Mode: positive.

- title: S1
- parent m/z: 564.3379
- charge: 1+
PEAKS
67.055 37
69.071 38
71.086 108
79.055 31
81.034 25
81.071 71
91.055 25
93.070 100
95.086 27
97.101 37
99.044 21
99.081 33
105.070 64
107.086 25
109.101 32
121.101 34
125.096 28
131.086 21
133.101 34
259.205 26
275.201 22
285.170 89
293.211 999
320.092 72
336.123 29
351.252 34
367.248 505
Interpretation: Main product ions: 367.248 C21H35O5+, 293.211 C18H29O3+, 93.070 C7H9+, 71.086 C5H11+. C27H50NO11+; most likely C27H46O11 as [M+NH4]+. No structure assigned. CE 27.5.

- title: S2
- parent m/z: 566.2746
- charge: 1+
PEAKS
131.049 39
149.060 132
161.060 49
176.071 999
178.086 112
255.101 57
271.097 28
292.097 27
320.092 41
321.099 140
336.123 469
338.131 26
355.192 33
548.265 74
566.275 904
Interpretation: The ion is best explained as C32H40NO8+. CE 27.5.

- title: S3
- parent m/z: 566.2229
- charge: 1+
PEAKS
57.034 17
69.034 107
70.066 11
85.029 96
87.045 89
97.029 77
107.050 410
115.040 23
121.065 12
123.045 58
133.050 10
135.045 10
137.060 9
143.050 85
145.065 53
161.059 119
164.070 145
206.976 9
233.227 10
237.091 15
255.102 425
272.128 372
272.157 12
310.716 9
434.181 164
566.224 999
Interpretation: Fragments: 272.128 C16H18NO3+, 255.102 C16H15O3+, 107.050 C7H7O+. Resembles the [M+H]+ spectrum of a known compound (CC(=O)N1CCc2ccc(O)c(OC3OC(COC4OCC(O)(CO)C4O)C(O)C(O)C3O)c2C1Cc1ccc(O)cc1, m/z 608.2338); the precursor differs by -C2H2O. That gives C27H35NO12 ([M+H]+). Probably an acetyl group removed; the site is not known. The scaffold is a hypothesis. CE 27.5.

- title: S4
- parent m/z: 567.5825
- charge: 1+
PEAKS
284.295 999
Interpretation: The ion is C36H75N2O2+. CE 27.5.

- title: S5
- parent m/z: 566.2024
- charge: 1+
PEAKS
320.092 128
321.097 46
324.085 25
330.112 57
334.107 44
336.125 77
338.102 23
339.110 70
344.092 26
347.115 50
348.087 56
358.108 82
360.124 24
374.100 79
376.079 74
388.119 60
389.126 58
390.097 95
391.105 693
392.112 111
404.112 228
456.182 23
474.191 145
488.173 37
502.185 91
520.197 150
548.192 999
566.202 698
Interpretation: Ion C30H32NO10+; neutral C30H31NO10, RDBE 16; structure open. CE 27.5.

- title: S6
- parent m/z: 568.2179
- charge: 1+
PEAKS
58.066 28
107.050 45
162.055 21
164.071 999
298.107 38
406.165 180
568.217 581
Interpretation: Main product ions: 406.165 C24H24NO5+, 164.071 C9H10NO2+, 107.050 C7H7O+. C30H34NO10+; most likely C30H33NO10 as [M+H]+. No structure assigned. CE 27.5.

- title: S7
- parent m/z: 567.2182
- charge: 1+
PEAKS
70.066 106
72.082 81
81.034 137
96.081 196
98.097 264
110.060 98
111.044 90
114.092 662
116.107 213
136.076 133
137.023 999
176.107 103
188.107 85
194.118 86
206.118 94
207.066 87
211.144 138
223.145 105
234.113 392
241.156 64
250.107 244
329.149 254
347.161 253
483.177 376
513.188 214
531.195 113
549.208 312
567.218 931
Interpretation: C26H35N2O12+; most likely C26H34N2O12 as [M+H]+. No structure assigned. CE 27.5.

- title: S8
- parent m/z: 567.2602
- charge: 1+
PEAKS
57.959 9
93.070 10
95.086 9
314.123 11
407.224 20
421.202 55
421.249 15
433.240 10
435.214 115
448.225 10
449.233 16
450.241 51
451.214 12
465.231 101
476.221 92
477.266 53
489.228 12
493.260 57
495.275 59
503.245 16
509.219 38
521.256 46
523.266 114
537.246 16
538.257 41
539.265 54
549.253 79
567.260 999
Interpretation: C33H35N4O5+; most likely C33H34N4O5 as [M+H]+. No structure assigned. Likely class: Tetrapyrroles and derivatives. CE 27.5.
Candidates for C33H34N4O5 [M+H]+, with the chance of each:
C=Cc1c2[nH]c(c1C)C=C1NC(=C3c4[nH]c(c(C)c4C(=O)C3C(=O)O)C=c3[nH]c(c(C)c3C)=C2)C(CCC(=O)O)C1C (0.08)
C=CC1=c2cc(C)c([nH]2)=Cc2[nH]c(c(CCC(=O)O)c2C)C=c2[nH]c(c(C)c2CCC(=O)O)=C(C=O)c2cc(C)c1[nH]2 (0.04)
none of these (0.88)

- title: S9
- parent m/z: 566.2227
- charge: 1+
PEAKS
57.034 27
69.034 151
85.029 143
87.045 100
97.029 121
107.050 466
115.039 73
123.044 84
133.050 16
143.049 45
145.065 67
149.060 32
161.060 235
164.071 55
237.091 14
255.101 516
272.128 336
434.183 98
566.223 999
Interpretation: Assigned ions: 272.128 C16H18NO3+, 255.101 C16H15O3+, 161.060 C10H9O2+, 107.050 C7H7O+, 85.029 C4H5O2+, 69.034 C4H5O+. C27H36NO12+; most likely C27H35NO12 as [M+H]+. No structure assigned. Likely class: Isoquinolines and derivatives. CE 27.5.

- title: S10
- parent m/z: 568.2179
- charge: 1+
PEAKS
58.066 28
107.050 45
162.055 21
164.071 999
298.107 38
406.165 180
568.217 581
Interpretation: C30H34NO10+; most likely C30H33NO10 as [M+H]+. No structure assigned. CE 27.5.

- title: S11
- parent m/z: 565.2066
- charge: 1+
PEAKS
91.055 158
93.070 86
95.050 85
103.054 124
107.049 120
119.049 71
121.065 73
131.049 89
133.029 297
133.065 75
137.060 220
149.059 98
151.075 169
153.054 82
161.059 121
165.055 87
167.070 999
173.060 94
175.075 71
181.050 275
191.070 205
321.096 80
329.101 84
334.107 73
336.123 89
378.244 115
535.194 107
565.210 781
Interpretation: The ion is C31H33O10+. CE 27.5.

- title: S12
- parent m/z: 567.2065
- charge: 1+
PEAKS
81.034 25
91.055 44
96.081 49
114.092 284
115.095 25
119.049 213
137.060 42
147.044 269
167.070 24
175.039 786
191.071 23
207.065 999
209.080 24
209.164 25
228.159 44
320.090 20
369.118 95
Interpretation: C27H35O13+; most likely C27H34O13 as [M+H]+. No structure assigned. CE 27.5.

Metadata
Source given for the study: Coptis chinensis
Acquired on: Q Exactive
Dataset: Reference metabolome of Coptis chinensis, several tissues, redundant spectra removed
